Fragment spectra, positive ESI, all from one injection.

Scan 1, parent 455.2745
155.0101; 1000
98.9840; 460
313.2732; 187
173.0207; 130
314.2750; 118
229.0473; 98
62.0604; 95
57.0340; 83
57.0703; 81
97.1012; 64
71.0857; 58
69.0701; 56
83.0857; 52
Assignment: C21H44O8P+; most likely C21H43O8P as [M+H]+. No structure assigned. Likely class: Glycerophospholipids. Estimated probability 0.97. Retention time: 6.2 min.
Peak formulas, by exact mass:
- 57.0340 = C3H5O+
- 57.0703 = C4H9+
- 69.0701 = C5H9+
- 71.0857 = C5H11+
- 83.0857 = C6H11+
- 97.1012 = C7H13+
- 98.9840 = H4O4P+
- 155.0101 = C3H8O5P+
- 173.0207 = C3H10O6P+
- 229.0473 = C6H14O7P+
- 313.2732 = C19H37O3+ loss of C2H7O5P

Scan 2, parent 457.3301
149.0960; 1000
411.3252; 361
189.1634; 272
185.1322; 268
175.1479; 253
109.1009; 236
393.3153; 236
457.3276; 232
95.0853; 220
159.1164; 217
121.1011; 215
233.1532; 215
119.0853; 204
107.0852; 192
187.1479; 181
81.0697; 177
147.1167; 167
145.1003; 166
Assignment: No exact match. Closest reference: Betulonic acid, C=C(C)C1CCC2(C(=O)O)CCC3(C)C(CCC4C5(C)CCC(=O)C(C)(C)C5CCC43C)C12 ([M+H]+ 455.3520), shifted by +1.9793 (+O -CH2). 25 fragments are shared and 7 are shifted. Formula C29H44O4, [M+H]+. The formula is firmer than the structure. Retention time: 6.1 min.
Peak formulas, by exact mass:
- 81.0697 = C6H9+
- 95.0853 = C7H11+
- 107.0852 = C8H11+
- 109.1009 = C8H13+
- 119.0853 = C9H11+
- 121.1011 = C9H13+
- 145.1003 = C11H13+
- 147.1167 = C11H15+
- 149.0960 = C10H13O+
- 159.1164 = C12H15+
- 175.1479 = C13H19+
- 185.1322 = C14H17+
- 187.1479 = C14H19+
- 189.1634 = C14H21+
- 233.1532 = C15H21O2+
- 393.3153 = C28H41O+ loss of CH2O2 + H2O
- 411.3252 = C28H43O2+ loss of CH2O2
- 457.3276 = C29H45O4+ precursor

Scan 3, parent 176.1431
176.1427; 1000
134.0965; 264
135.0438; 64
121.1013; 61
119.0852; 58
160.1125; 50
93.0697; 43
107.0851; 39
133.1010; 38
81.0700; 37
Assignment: Composition C12H18N+; not identified further. Estimated probability 0.99. Retention time: 6.1 min.
Peak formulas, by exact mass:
- 81.0700 = C6H9+ loss of C6H9N
- 93.0697 = C7H9+ loss of C5H9N
- 107.0851 = C8H11+ loss of C4H7N
- 119.0852 = C9H11+ loss of C3H7N
- 121.1013 = C9H13+ loss of C3H5N
- 133.1010 = C10H13+ loss of C2H5N
- 134.0965 = C9H12N+ loss of C3H6
- 160.1125 = C11H14N+ loss of CH4
- 176.1427 = C12H18N+ precursor

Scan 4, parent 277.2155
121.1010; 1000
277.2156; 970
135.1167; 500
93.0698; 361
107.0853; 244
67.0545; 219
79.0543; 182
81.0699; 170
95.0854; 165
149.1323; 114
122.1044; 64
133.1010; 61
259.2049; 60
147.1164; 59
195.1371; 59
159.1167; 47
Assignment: Composition C18H29O2+; not identified further. Estimated probability 1.00. Retention time: 6.2 min.
Peak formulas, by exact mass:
- 67.0545 = C5H7+
- 79.0543 = C6H7+ loss of C12H22O2
- 81.0699 = C6H9+ loss of C12H20O2
- 93.0698 = C7H9+ loss of C11H20O2
- 95.0854 = C7H11+ loss of C11H18O2
- 107.0853 = C8H11+ loss of C10H18O2
- 121.1010 = C9H13+ loss of C9H16O2
- 133.1010 = C10H13+ loss of C8H16O2
- 135.1167 = C10H15+ loss of C8H14O2
- 147.1164 = C11H15+ loss of C7H14O2
- 149.1323 = C11H17+ loss of C7H12O2
- 159.1167 = C12H15+ loss of C6H14O2
- 195.1371 = C12H19O2+ loss of C6H10
- 259.2049 = C18H27O+ loss of H2O
- 277.2156 = C18H29O2+ precursor

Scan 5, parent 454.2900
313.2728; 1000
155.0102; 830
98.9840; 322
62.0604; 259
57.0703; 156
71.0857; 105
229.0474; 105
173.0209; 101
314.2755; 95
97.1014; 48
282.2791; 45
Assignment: Level 3: LPE 16:0 | C21H44NO7P | [M+H]+. Retention time: 6.2 min.
Peak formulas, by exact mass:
- 57.0703 = C4H9+
- 62.0604 = C2H8NO+
- 71.0857 = C5H11+
- 97.1014 = C7H13+
- 98.9840 = H4O4P+
- 155.0102 = C3H8O5P+
- 173.0209 = C3H10O6P+
- 229.0474 = C6H14O7P+
- 282.2791 = C18H36NO+ loss of C3H9O6P
- 313.2728 = C19H37O3+ loss of C2H8NO4P

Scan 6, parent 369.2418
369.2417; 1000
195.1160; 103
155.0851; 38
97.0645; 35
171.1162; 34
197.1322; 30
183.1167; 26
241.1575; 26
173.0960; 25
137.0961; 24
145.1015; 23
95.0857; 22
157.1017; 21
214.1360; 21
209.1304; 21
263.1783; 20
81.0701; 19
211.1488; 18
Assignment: Composition C24H33O3+; not identified further. Estimated probability 0.97. Retention time: 6.0 min.
Peak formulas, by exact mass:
- 81.0701 = C6H9+
- 95.0857 = C7H11+
- 97.0645 = C6H9O+
- 137.0961 = C9H13O+
- 145.1015 = C11H13+
- 155.0851 = C12H11+
- 157.1017 = C12H13+
- 171.1162 = C13H15+ loss of C11H18O3
- 173.0960 = C12H13O+ loss of C12H20O2
- 183.1167 = C14H15+ loss of C10H18O3
- 195.1160 = C15H15+ loss of C9H18O3
- 197.1322 = C15H17+ loss of C9H16O3
- 211.1488 = C16H19+ loss of C8H14O3
- 241.1575 = C17H21O+ loss of C7H12O2
- 263.1783 = C20H23+ loss of C4H10O3
- 369.2417 = C24H33O3+ precursor

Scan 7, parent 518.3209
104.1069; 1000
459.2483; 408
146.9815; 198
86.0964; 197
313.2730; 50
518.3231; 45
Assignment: [M+Na]+ of LPC 16:0, C24H50NO7P; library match, given at the level the spectrum supports. Retention time: 6.2 min.
Peak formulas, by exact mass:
- 86.0964 = C5H12N+
- 104.1069 = C5H14NO+
- 146.9815 = C2H5NaO4P+
- 313.2730 = C19H37O3+
- 459.2483 = C21H41NaO7P+ loss of C3H9N
- 518.3231 = C24H50NNaO7P+ precursor

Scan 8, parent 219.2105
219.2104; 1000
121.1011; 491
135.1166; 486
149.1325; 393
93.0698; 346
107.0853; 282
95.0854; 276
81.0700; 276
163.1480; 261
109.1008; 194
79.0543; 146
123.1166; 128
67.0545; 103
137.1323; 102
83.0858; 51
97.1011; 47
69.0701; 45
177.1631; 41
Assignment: Composition C16H27+; not identified further. Estimated probability 1.00. Retention time: 6.1 min.
Peak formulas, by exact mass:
- 67.0545 = C5H7+ loss of C11H20
- 69.0701 = C5H9+ loss of C11H18
- 79.0543 = C6H7+ loss of C10H20
- 81.0700 = C6H9+ loss of C10H18
- 83.0858 = C6H11+ loss of C10H16
- 93.0698 = C7H9+ loss of C9H18
- 95.0854 = C7H11+ loss of C9H16
- 97.1011 = C7H13+ loss of C9H14
- 107.0853 = C8H11+ loss of C8H16
- 109.1008 = C8H13+ loss of C8H14
- 121.1011 = C9H13+ loss of C7H14
- 123.1166 = C9H15+ loss of C7H12
- 135.1166 = C10H15+ loss of C6H12
- 137.1323 = C10H17+ loss of C6H10
- 149.1325 = C11H17+ loss of C5H10
- 163.1480 = C12H19+ loss of C4H8
- 177.1631 = C13H21+ loss of C3H6
- 219.2104 = C16H27+ precursor

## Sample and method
Species: Rattus
Acquired on: Q Exactive
Preparation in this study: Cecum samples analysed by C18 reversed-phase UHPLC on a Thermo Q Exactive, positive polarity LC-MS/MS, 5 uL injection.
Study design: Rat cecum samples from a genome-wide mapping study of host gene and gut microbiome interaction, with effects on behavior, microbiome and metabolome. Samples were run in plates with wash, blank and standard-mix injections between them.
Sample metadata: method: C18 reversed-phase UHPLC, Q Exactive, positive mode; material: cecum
Data set: SEED - Rat Cecum
Accession: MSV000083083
